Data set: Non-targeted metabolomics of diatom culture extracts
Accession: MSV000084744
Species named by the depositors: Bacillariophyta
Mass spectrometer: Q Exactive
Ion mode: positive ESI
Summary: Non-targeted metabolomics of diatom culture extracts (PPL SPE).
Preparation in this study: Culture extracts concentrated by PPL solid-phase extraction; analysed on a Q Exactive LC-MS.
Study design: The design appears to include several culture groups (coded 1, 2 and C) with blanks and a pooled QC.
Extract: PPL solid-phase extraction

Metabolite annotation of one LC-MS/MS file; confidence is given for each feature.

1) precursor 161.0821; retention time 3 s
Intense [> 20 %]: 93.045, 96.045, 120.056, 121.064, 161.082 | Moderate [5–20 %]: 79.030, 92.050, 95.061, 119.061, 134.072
Composition C8H9N4+; not identified further.
Assigned peaks: m/z 79.030 C4H3N2+ | m/z 92.050 C6H6N+ | m/z 93.045 C5H5N2+ | m/z 95.061 C5H7N2+ | m/z 119.061 C7H7N2+ | m/z 120.056 C6H6N3+ | m/z 121.064 C6H7N3+• | m/z 134.072 C7H8N3+ | m/z 161.082 C8H9N4+ (precursor)

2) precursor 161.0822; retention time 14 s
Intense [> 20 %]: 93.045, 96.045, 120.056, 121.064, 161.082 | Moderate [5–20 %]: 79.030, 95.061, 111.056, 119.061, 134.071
Composition C8H9N4+; not identified further.
Assigned peaks: m/z 79.030 C4H3N2+ | m/z 93.045 C5H5N2+ | m/z 95.061 C5H7N2+ | m/z 119.061 C7H7N2+ | m/z 120.056 C6H6N3+ | m/z 121.064 C6H7N3+• | m/z 134.071 C7H8N3+ | m/z 161.082 C8H9N4+ (precursor)

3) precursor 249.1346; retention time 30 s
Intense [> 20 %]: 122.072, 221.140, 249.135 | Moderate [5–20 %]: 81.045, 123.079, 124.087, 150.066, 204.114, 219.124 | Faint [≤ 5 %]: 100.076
C12H17N4O2+; most likely C12H16N4O2 as [M+H]+. No structure assigned.
Assigned peaks: m/z 81.045 C4H5N2+ | m/z 100.076 C5H10NO+ | m/z 122.072 C6H8N3+ | m/z 124.087 C6H10N3+ | m/z 150.066 C7H8N3O+ | m/z 204.114 C11H14N3O+ | m/z 219.124 C11H15N4O+ | m/z 249.135 C12H17N4O2+ (precursor)
Ranked candidates for C12H16N4O2 [M+H]+: CC(=CC=CO)N(C=O)Cc1cnc(C)nc1N (in silico) 0.13 | other 0.87

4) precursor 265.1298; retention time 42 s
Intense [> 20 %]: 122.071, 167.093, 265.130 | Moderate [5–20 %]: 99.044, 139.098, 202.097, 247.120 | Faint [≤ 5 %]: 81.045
C12H17N4O3+; most likely C12H16N4O3 as [M+H]+. No structure assigned.
Assigned peaks: m/z 81.045 C4H5N2+ | m/z 99.044 C5H7O2+ | m/z 122.071 C6H8N3+ | m/z 139.098 C6H11N4+ | m/z 167.093 C7H11N4O+ | m/z 202.097 C11H12N3O+ | m/z 265.130 C12H17N4O3+ (precursor)

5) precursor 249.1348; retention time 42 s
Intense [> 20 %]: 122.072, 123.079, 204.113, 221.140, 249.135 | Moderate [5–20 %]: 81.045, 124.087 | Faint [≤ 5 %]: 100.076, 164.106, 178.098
C12H17N4O2+; most likely C12H16N4O2 as [M+H]+. No structure assigned.
Assigned peaks: m/z 81.045 C4H5N2+ | m/z 100.076 C5H10NO+ | m/z 122.072 C6H8N3+ | m/z 124.087 C6H10N3+ | m/z 178.098 C9H12N3O+ | m/z 204.113 C11H14N3O+ | m/z 249.135 C12H17N4O2+ (precursor)
Ranked candidates for C12H16N4O2 [M+H]+: CC(=CC=CO)N(C=O)Cc1cnc(C)nc1N (in silico) 0.13 | other 0.87

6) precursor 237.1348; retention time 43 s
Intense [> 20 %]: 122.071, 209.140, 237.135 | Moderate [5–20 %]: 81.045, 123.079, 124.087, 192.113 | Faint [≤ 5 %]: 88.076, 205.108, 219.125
Composition C11H17N4O2+; not identified further.
Assigned peaks: m/z 81.045 C4H5N2+ | m/z 88.076 C4H10NO+ | m/z 122.071 C6H8N3+ | m/z 124.087 C6H10N3+ | m/z 192.113 C10H14N3O+ | m/z 205.108 C10H13N4O+ | m/z 209.140 C10H17N4O+ | m/z 219.125 C11H15N4O+ | m/z 237.135 C11H17N4O2+ (precursor)

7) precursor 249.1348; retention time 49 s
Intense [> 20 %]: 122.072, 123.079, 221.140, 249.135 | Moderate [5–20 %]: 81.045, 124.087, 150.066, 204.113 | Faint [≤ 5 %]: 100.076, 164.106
C12H17N4O2+; most likely C12H16N4O2 as [M+H]+. No structure assigned.
Assigned peaks: m/z 81.045 C4H5N2+ | m/z 100.076 C5H10NO+ | m/z 122.072 C6H8N3+ | m/z 124.087 C6H10N3+ | m/z 150.066 C7H8N3O+ | m/z 204.113 C11H14N3O+ | m/z 249.135 C12H17N4O2+ (precursor)
Ranked candidates for C12H16N4O2 [M+H]+: CC(=CC=CO)N(C=O)Cc1cnc(C)nc1N (in silico) 0.13 | other 0.87

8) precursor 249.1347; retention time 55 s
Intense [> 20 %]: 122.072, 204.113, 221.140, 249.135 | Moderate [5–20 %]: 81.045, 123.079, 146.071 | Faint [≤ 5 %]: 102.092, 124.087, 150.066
C12H17N4O2+; most likely C12H16N4O2 as [M+H]+. No structure assigned.
Assigned peaks: m/z 81.045 C4H5N2+ | m/z 102.092 C5H12NO+ | m/z 122.072 C6H8N3+ | m/z 124.087 C6H10N3+ | m/z 146.071 C8H8N3+ | m/z 150.066 C7H8N3O+ | m/z 204.113 C11H14N3O+ | m/z 249.135 C12H17N4O2+ (precursor)
Ranked candidates for C12H16N4O2 [M+H]+: CC(=CC=CO)N(C=O)Cc1cnc(C)nc1N (in silico) 0.13 | other 0.87

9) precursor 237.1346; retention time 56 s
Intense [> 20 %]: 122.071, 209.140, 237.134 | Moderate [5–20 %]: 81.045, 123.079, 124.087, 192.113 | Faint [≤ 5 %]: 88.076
Composition C11H17N4O2+; not identified further.
Assigned peaks: m/z 81.045 C4H5N2+ | m/z 88.076 C4H10NO+ | m/z 122.071 C6H8N3+ | m/z 124.087 C6H10N3+ | m/z 192.113 C10H14N3O+ | m/z 209.140 C10H17N4O+ | m/z 237.134 C11H17N4O2+ (precursor)

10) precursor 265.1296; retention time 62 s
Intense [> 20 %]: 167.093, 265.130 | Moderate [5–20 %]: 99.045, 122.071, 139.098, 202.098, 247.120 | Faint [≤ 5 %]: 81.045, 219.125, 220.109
C12H17N4O3+; most likely C12H16N4O3 as [M+H]+. No structure assigned.
Assigned peaks: m/z 81.045 C4H5N2+ | m/z 99.045 C5H7O2+ | m/z 122.071 C6H8N3+ | m/z 139.098 C6H11N4+ | m/z 167.093 C7H11N4O+ | m/z 202.098 C11H12N3O+ | m/z 219.125 C11H15N4O+ | m/z 220.109 C11H14N3O2+ | m/z 247.120 C12H15N4O2+ | m/z 265.130 C12H17N4O3+ (precursor)

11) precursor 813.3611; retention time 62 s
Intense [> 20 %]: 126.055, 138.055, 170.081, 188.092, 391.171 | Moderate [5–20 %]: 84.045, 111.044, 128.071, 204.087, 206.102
Composition C33H57N4O19+; not identified further.
Assigned peaks: m/z 84.045 C4H6NO+ | m/z 111.044 C6H7O2+ | m/z 126.055 C6H8NO2+ | m/z 128.071 C6H10NO2+ | m/z 138.055 C7H8NO2+ | m/z 170.081 C8H12NO3+ | m/z 188.092 C8H14NO4+ | m/z 204.087 C8H14NO5+ | m/z 206.102 C8H16NO5+ | m/z 391.171 C16H27N2O9+

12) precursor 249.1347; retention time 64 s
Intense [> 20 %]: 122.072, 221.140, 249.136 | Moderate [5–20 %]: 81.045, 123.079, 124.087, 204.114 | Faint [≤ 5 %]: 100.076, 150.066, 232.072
C12H17N4O2+; most likely C12H16N4O2 as [M+H]+. No structure assigned.
Assigned peaks: m/z 81.045 C4H5N2+ | m/z 100.076 C5H10NO+ | m/z 122.072 C6H8N3+ | m/z 124.087 C6H10N3+ | m/z 150.066 C7H8N3O+ | m/z 204.114 C11H14N3O+ | m/z 249.136 C12H17N4O2+ (precursor)
Ranked candidates for C12H16N4O2 [M+H]+: CC(=CC=CO)N(C=O)Cc1cnc(C)nc1N (in silico) 0.13 | other 0.87

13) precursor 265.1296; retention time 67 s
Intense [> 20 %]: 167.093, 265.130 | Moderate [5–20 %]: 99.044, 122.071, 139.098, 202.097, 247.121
Composition C12H17N4O3+; not identified further.
Assigned peaks: m/z 99.044 C5H7O2+ | m/z 122.071 C6H8N3+ | m/z 139.098 C6H11N4+ | m/z 167.093 C7H11N4O+ | m/z 202.097 C11H12N3O+ | m/z 265.130 C12H17N4O3+ (precursor)

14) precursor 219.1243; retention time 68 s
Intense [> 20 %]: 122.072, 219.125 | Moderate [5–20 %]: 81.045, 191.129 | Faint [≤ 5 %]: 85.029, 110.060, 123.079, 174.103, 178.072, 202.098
Composition C11H15N4O+; not identified further. Likely class: Diazines.
Assigned peaks: m/z 81.045 C4H5N2+ | m/z 110.060 C6H8NO+ | m/z 122.072 C6H8N3+ | m/z 174.103 C10H12N3+ | m/z 191.129 C10H15N4+ | m/z 202.098 C11H12N3O+ | m/z 219.125 C11H15N4O+ (precursor)

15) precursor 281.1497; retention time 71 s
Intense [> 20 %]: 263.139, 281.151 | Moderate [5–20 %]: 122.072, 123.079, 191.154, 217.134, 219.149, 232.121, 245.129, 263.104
Composition C14H21N2O4+; not identified further. This ion alone may not settle the call.
Assigned peaks: m/z 191.154 C12H19N2+ | m/z 217.134 C13H17N2O+ | m/z 219.149 C13H19N2O+ | m/z 232.121 C13H16N2O2+• | m/z 245.129 C14H17N2O2+ | m/z 263.139 C14H19N2O3+ | m/z 281.151 C14H21N2O4+ (precursor)

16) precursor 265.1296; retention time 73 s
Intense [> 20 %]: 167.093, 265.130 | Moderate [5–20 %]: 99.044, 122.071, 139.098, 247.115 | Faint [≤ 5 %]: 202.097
C12H17N4O3+; most likely C12H16N4O3 as [M+H]+. No structure assigned.
Assigned peaks: m/z 99.044 C5H7O2+ | m/z 122.071 C6H8N3+ | m/z 139.098 C6H11N4+ | m/z 167.093 C7H11N4O+ | m/z 202.097 C11H12N3O+ | m/z 265.130 C12H17N4O3+ (precursor)

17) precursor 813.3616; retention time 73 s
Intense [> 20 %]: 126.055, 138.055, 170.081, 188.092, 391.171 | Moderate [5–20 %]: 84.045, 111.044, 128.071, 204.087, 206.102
Composition C33H57N4O19+; not identified further.
Assigned peaks: m/z 84.045 C4H6NO+ | m/z 111.044 C6H7O2+ | m/z 126.055 C6H8NO2+ | m/z 128.071 C6H10NO2+ | m/z 138.055 C7H8NO2+ | m/z 170.081 C8H12NO3+ | m/z 188.092 C8H14NO4+ | m/z 204.087 C8H14NO5+ | m/z 206.102 C8H16NO5+ | m/z 391.171 C16H27N2O9+

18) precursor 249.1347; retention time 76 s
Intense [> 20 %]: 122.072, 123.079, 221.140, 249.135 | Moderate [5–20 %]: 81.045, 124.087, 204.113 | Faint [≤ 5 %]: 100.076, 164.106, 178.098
C12H17N4O2+; most likely C12H16N4O2 as [M+H]+. No structure assigned. Likely class: Diazines.
Assigned peaks: m/z 81.045 C4H5N2+ | m/z 100.076 C5H10NO+ | m/z 122.072 C6H8N3+ | m/z 124.087 C6H10N3+ | m/z 178.098 C9H12N3O+ | m/z 204.113 C11H14N3O+ | m/z 249.135 C12H17N4O2+ (precursor)
Ranked candidates for C12H16N4O2 [M+H]+: CC(=CC=CO)N(C=O)Cc1cnc(C)nc1N (in silico) 0.13 | other 0.87

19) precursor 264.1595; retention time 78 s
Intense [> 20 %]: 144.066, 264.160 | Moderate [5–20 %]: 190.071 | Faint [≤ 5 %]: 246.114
Composition C15H22NO3+; not identified further.
Assigned peaks: m/z 144.066 C6H10NO3+ | m/z 264.160 C15H22NO3+ (precursor)

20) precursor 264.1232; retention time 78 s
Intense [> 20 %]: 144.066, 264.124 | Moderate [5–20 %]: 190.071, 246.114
Composition C14H18NO4+; not identified further.
Assigned peaks: m/z 144.066 C6H10NO3+ | m/z 264.124 C14H18NO4+ (precursor)
